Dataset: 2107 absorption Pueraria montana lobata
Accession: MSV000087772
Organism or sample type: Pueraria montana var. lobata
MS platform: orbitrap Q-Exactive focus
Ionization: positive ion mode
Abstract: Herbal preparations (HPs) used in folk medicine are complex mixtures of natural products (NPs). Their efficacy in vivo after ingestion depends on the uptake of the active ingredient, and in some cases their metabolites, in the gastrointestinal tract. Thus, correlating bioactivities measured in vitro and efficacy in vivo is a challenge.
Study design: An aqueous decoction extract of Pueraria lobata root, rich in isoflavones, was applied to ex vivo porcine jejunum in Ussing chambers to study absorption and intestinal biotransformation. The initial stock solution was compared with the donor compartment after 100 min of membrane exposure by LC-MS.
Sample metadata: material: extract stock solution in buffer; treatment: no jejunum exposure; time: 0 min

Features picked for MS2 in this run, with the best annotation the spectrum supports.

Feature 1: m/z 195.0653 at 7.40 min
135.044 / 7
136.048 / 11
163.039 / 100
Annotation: Likely formula C10H10O4 ([M+H]+, ion C10H11O4+). Confidence 0.98.
Peaks:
- 163.039 C9H7O3+ (CH4O lost)
- 135.044 C8H7O2+ (C2H4O2 lost)
Possible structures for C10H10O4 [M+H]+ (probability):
- Methyl 2,5-dihydroxycinnamate, COC(=O)C=Cc1cc(O)ccc1O, p=30%
- Methyl caffeate, COC(=O)C=Cc1ccc(O)c(O)c1, p=10%
- Dimethyl phthalate, COC(=O)c1ccccc1C(=O)OC, p=7%
- something else, p=53%

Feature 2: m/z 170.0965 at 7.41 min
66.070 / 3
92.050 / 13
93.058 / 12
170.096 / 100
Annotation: Composition C12H12N+; not identified further. Confidence 1.00.
Peaks:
- 170.096 C12H12N+ (precursor)
- 93.058 C6H7N+•
- 92.050 C6H6N+ (C6H6 lost)

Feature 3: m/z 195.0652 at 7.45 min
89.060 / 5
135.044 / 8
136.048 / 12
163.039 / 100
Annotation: Likely formula C10H10O4 ([M+H]+, ion C10H11O4+). Confidence 0.98.
Peaks:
- 163.039 C9H7O3+ (CH4O lost)
- 135.044 C8H7O2+ (C2H4O2 lost)
Possible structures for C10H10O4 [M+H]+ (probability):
- Methyl 2,5-dihydroxycinnamate, COC(=O)C=Cc1cc(O)ccc1O, p=30%
- Methyl caffeate, COC(=O)C=Cc1ccc(O)c(O)c1, p=10%
- Dimethyl phthalate, COC(=O)c1ccccc1C(=O)OC, p=7%
- something else, p=53%

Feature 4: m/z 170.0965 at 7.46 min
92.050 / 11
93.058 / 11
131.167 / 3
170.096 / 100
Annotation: Composition C12H12N+; not identified further. Confidence 1.00.
Peaks:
- 170.096 C12H12N+ (precursor)
- 93.058 C6H7N+•
- 92.050 C6H6N+ (C6H6 lost)

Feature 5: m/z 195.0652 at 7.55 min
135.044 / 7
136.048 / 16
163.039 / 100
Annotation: Likely formula C10H10O4 ([M+H]+, ion C10H11O4+). Confidence 0.98.
Peaks:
- 163.039 C9H7O3+ (CH4O lost)
- 135.044 C8H7O2+ (C2H4O2 lost)
Possible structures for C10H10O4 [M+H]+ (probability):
- Methyl 2,5-dihydroxycinnamate, COC(=O)C=Cc1cc(O)ccc1O, p=30%
- Methyl caffeate, COC(=O)C=Cc1ccc(O)c(O)c1, p=10%
- Dimethyl phthalate, COC(=O)c1ccccc1C(=O)OC, p=7%
- something else, p=53%

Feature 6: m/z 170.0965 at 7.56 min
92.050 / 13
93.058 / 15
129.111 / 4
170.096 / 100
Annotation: Composition C12H12N+; not identified further. Confidence 1.00.
Peaks:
- 170.096 C12H12N+ (precursor)
- 93.058 C6H7N+•
- 92.050 C6H6N+ (C6H6 lost)

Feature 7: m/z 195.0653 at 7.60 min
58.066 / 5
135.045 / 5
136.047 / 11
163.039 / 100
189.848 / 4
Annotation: Likely formula C10H10O4 ([M+H]+, ion C10H11O4+). Confidence 0.98.
Peaks:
- 163.039 C9H7O3+ (CH4O lost)
- 135.045 C8H7O2+ (C2H4O2 lost)
Possible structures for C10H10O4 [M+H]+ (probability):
- Methyl 2,5-dihydroxycinnamate, COC(=O)C=Cc1cc(O)ccc1O, p=30%
- Methyl caffeate, COC(=O)C=Cc1ccc(O)c(O)c1, p=10%
- Dimethyl phthalate, COC(=O)c1ccccc1C(=O)OC, p=7%
- something else, p=53%

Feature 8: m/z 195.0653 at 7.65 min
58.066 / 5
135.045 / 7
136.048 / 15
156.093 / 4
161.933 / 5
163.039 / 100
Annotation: Likely formula C10H10O4 ([M+H]+, ion C10H11O4+). Confidence 0.98.
Peaks:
- 163.039 C9H7O3+ (CH4O lost)
- 135.045 C8H7O2+ (C2H4O2 lost)
Possible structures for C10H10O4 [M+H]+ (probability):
- Methyl 2,5-dihydroxycinnamate, COC(=O)C=Cc1cc(O)ccc1O, p=30%
- Methyl caffeate, COC(=O)C=Cc1ccc(O)c(O)c1, p=10%
- Dimethyl phthalate, COC(=O)c1ccccc1C(=O)OC, p=7%
- something else, p=53%

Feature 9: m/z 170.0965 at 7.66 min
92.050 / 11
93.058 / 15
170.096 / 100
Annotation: Composition C12H12N+; not identified further. Confidence 1.00.
Peaks:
- 170.096 C12H12N+ (precursor)
- 93.058 C6H7N+•
- 92.050 C6H6N+ (C6H6 lost)

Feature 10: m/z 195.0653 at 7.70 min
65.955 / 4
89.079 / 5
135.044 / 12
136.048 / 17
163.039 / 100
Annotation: Likely formula C10H10O4 ([M+H]+, ion C10H11O4+). Confidence 0.98.
Peaks:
- 163.039 C9H7O3+ (CH4O lost)
- 135.044 C8H7O2+ (C2H4O2 lost)
Possible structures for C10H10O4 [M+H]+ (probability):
- Methyl 2,5-dihydroxycinnamate, COC(=O)C=Cc1cc(O)ccc1O, p=30%
- Methyl caffeate, COC(=O)C=Cc1ccc(O)c(O)c1, p=10%
- Dimethyl phthalate, COC(=O)c1ccccc1C(=O)OC, p=7%
- something else, p=53%

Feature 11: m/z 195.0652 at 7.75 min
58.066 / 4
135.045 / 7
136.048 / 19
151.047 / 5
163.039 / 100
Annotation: Likely formula C10H10O4 ([M+H]+, ion C10H11O4+). Confidence 0.98.
Peaks:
- 163.039 C9H7O3+ (CH4O lost)
- 135.045 C8H7O2+ (C2H4O2 lost)
Possible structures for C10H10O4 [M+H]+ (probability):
- Methyl 2,5-dihydroxycinnamate, COC(=O)C=Cc1cc(O)ccc1O, p=30%
- Methyl caffeate, COC(=O)C=Cc1ccc(O)c(O)c1, p=10%
- Dimethyl phthalate, COC(=O)c1ccccc1C(=O)OC, p=7%
- something else, p=53%

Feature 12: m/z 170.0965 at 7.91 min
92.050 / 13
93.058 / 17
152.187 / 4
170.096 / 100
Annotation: Composition C12H12N+; not identified further. Confidence 1.00.
Peaks:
- 170.096 C12H12N+ (precursor)
- 93.058 C6H7N+•
- 92.050 C6H6N+ (C6H6 lost)

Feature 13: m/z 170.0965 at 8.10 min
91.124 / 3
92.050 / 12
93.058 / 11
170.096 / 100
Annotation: Composition C12H12N+; not identified further. Confidence 0.90.
Peaks:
- 170.096 C12H12N+ (precursor)
- 93.058 C6H7N+•
- 92.050 C6H6N+ (C6H6 lost)

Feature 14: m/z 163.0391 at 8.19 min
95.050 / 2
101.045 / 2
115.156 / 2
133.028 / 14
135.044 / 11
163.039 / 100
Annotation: Likely formula C9H6O3 ([M+H]+, ion C9H7O3+). Confidence 0.92.
Peaks:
- 163.039 C9H7O3+ (precursor)
- 135.044 C8H7O2+ (CO lost)
- 133.028 C8H5O2+ (CH2O lost)
Possible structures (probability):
- 4-Methylphthalic anhydride, Cc1ccc2c(c1)C(=O)OC2=O as [M+H]+, p=47%
- 3-hydroxy-4-methoxy-3H-2-benzofuran-1-one, COc1cccc2c1C(O)OC2=O as [M+H-H2O]+, p=6%
- something else, p=47%

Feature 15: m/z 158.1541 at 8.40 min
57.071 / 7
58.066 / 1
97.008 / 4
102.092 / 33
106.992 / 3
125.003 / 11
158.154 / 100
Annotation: Composition C9H20NO+; not identified further. Confidence 1.00.
Peaks:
- 158.154 C9H20NO+ (precursor)
- 102.092 C5H12NO+ (C4H8 lost)
- 58.066 C3H8N+
- 57.071 C4H9+

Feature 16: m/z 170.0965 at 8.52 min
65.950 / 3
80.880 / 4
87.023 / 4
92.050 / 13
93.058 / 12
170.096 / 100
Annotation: Composition C12H12N+; not identified further. Class: Benzene and substituted derivatives. Confidence 1.00.
Peaks:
- 170.096 C12H12N+ (precursor)
- 93.058 C6H7N+•
- 92.050 C6H6N+ (C6H6 lost)

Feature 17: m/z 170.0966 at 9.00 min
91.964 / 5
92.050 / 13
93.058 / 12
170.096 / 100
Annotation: Composition C12H12N+; not identified further. Confidence 1.00.
Peaks:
- 170.096 C12H12N+ (precursor)
- 93.058 C6H7N+•
- 92.050 C6H6N+ (C6H6 lost)

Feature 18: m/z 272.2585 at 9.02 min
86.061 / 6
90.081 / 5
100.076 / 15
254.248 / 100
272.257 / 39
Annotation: Likely formula C16H33NO2 ([M+H]+, ion C16H34NO2+). Confidence 0.98.
Peaks:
- 272.257 C16H34NO2+ (precursor)
- 254.248 C16H32NO+ (H2O lost)
- 100.076 C5H10NO+
- 86.061 C4H8NO+

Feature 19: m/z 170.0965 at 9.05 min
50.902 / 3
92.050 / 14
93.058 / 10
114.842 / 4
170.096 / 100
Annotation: Composition C12H12N+; not identified further. Confidence 1.00.
Peaks:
- 170.096 C12H12N+ (precursor)
- 93.058 C6H7N+•
- 92.050 C6H6N+ (C6H6 lost)

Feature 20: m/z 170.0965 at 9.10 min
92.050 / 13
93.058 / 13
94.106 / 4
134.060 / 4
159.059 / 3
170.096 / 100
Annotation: Composition C12H12N+; not identified further. Confidence 1.00.
Peaks:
- 170.096 C12H12N+ (precursor)
- 93.058 C6H7N+•
- 92.050 C6H6N+ (C6H6 lost)

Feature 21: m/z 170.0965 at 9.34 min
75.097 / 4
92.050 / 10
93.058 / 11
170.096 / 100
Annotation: Composition C12H12N+; not identified further. Confidence 1.00.
Peaks:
- 170.096 C12H12N+ (precursor)
- 93.058 C6H7N+•
- 92.050 C6H6N+ (C6H6 lost)

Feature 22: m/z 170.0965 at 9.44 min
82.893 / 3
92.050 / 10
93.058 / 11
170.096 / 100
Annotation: Composition C12H12N+; not identified further. Confidence 1.00.
Peaks:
- 170.096 C12H12N+ (precursor)
- 93.058 C6H7N+•
- 92.050 C6H6N+ (C6H6 lost)

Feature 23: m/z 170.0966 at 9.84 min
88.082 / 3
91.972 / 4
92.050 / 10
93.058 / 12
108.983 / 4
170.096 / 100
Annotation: Composition C12H12N+; not identified further. Confidence 1.00.
Peaks:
- 170.096 C12H12N+ (precursor)
- 93.058 C6H7N+•
- 92.050 C6H6N+ (C6H6 lost)

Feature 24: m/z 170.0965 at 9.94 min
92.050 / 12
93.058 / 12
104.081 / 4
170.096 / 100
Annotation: Composition C12H12N+; not identified further. Confidence 1.00.
Peaks:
- 170.096 C12H12N+ (precursor)
- 93.058 C6H7N+•
- 92.050 C6H6N+ (C6H6 lost)

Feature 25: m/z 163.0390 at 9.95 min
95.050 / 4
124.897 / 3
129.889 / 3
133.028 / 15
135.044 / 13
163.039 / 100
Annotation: Likely formula C9H6O3 ([M+H]+, ion C9H7O3+). Confidence 0.93.
Peaks:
- 163.039 C9H7O3+ (precursor)
- 135.044 C8H7O2+ (CO lost)
- 133.028 C8H5O2+ (CH2O lost)
Possible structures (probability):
- 4-Methylphthalic anhydride, Cc1ccc2c(c1)C(=O)OC2=O as [M+H]+, p=47%
- 3-hydroxy-4-methoxy-3H-2-benzofuran-1-one, COc1cccc2c1C(O)OC2=O as [M+H-H2O]+, p=6%
- something else, p=47%

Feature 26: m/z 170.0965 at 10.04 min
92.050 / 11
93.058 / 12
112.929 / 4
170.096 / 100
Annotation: Composition C12H12N+; not identified further. Confidence 1.00.
Peaks:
- 170.096 C12H12N+ (precursor)
- 93.058 C6H7N+•
- 92.050 C6H6N+ (C6H6 lost)

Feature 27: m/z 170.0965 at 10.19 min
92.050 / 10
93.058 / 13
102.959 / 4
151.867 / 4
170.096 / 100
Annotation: Composition C12H12N+; not identified further. Confidence 1.00.
Peaks:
- 170.096 C12H12N+ (precursor)
- 93.058 C6H7N+•
- 92.050 C6H6N+ (C6H6 lost)

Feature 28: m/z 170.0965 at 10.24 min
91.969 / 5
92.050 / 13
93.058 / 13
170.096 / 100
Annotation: Composition C12H12N+; not identified further. Confidence 1.00.
Peaks:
- 170.096 C12H12N+ (precursor)
- 93.058 C6H7N+•
- 92.050 C6H6N+ (C6H6 lost)

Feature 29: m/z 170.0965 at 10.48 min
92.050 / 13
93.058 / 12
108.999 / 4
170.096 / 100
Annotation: Composition C12H12N+; not identified further. Confidence 1.00.
Peaks:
- 170.096 C12H12N+ (precursor)
- 93.058 C6H7N+•
- 92.050 C6H6N+ (C6H6 lost)

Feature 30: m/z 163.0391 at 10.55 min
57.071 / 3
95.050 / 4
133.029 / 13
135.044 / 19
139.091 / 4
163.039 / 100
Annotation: Likely formula C9H6O3 ([M+H]+, ion C9H7O3+). Confidence 0.92.
Peaks:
- 163.039 C9H7O3+ (precursor)
- 135.044 C8H7O2+ (CO lost)
- 133.029 C8H5O2+ (CH2O lost)
Possible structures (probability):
- 4-Methylphthalic anhydride, Cc1ccc2c(c1)C(=O)OC2=O as [M+H]+, p=47%
- 3-hydroxy-4-methoxy-3H-2-benzofuran-1-one, COc1cccc2c1C(O)OC2=O as [M+H-H2O]+, p=4%
- something else, p=49%

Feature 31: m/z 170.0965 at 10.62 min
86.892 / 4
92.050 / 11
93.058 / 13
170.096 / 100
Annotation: Composition C12H12N+; not identified further. Confidence 1.00.
Peaks:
- 170.096 C12H12N+ (precursor)
- 93.058 C6H7N+•
- 92.050 C6H6N+ (C6H6 lost)

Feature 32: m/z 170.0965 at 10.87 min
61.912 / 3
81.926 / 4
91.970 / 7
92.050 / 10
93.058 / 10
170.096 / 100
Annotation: Composition C12H12N+; not identified further. Confidence 1.00.
Peaks:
- 170.096 C12H12N+ (precursor)
- 93.058 C6H7N+•
- 92.050 C6H6N+ (C6H6 lost)

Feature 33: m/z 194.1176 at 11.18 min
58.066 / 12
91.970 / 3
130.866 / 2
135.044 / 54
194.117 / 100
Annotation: Likely formula C11H15NO2 ([M+H]+, ion C11H16NO2+). Confidence 0.93.
Peaks:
- 194.117 C11H16NO2+ (precursor)
- 135.044 C8H7O2+ (C3H9N lost)
- 58.066 C3H8N+
Possible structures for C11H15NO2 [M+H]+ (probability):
- 1,3-Benzodioxolylbutanamine, CCC(N)Cc1ccc2c(c1)OCO2, p=14%
- something else, p=86%
